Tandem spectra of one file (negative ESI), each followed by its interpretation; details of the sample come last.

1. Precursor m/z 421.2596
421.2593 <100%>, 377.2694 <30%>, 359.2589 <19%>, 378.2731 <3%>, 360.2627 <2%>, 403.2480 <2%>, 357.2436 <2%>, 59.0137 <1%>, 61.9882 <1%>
Likely formula C24H38O6 ([M-H]-, ion C24H37O6-). Energy setting: 27.5.
Peaks: 421.2593 precursor; 403.2480 C24H35O5- (H2O lost); 377.2694 C23H37O4- (CO2 lost); 359.2589 C23H35O3- (CH2O3 lost); 357.2436 C23H33O3- (CH2O2 + H2O lost); 59.0137 C2H3O2-

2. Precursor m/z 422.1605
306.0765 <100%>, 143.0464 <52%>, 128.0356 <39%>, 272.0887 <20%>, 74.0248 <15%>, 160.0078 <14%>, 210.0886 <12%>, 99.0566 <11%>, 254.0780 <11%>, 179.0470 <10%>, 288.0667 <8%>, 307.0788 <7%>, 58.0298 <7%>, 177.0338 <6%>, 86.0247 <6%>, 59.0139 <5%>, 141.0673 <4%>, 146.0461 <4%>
Likely formula C16H29N3O8S ([M-H]-, ion C16H28N3O8S-). Likely class: Carboxylic acids and derivatives. Energy setting: 27.5.
Peaks: 306.0765 C10H16N3O6S-; 288.0667 C10H14N3O5S-; 272.0887 C10H14N3O6-; 254.0780 C10H12N3O5-; 210.0886 C9H12N3O3-; 179.0470 C8H7N2O3-; 177.0338 C5H9N2O3S-; 160.0078 C5H6NO3S-; 146.0461 C5H8NO4-; 143.0464 C5H7N2O3-; 141.0673 C6H9N2O2-; 128.0356 C5H6NO3-; 99.0566 C4H7N2O-; 86.0247 C3H4NO2-; 74.0248 C2H4NO2-; 59.0139 C2H3O2-; 58.0298 C2H4NO-

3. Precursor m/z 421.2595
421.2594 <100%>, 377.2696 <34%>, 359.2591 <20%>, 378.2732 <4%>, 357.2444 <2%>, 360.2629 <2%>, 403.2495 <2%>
Likely formula C24H38O6 ([M-H]-, ion C24H37O6-). Energy setting: 27.5.
Peaks: 421.2594 precursor; 403.2495 C24H35O5- (H2O lost); 377.2696 C23H37O4- (CO2 lost); 359.2591 C23H35O3- (CH2O3 lost); 357.2444 C23H33O3- (CH2O2 + H2O lost)

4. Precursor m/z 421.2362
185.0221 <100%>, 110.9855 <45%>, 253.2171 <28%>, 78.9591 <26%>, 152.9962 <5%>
Likely formula C20H39O7P ([M-H]-, ion C20H38O7P-). Likely class: Glycerophospholipids. Energy setting: 27.5.
Candidates for C20H39O7P [M-H]-, with the chance of each: CCCCCCC=CCCCCCCCC(=O)OCC(O)COP(=O)(O)OC (in silico), p=0.17; other, p=0.83
Peaks: 253.2171 C16H29O2-; 185.0221 C4H10O6P-; 152.9962 C3H6O5P-; 110.9855 CH4O4P-; 78.9591 O3P-

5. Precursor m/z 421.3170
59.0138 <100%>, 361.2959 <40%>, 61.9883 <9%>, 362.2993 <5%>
Ion formula probably C22H45O7-. Energy setting: 27.5.
Peaks: 361.2959 C20H41O5- (C2H4O2 lost); 59.0138 C2H3O2-

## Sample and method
Species named by the depositors: Quercus aliena var. acutiserrata
Mass spectrometer: Q Exactive
Data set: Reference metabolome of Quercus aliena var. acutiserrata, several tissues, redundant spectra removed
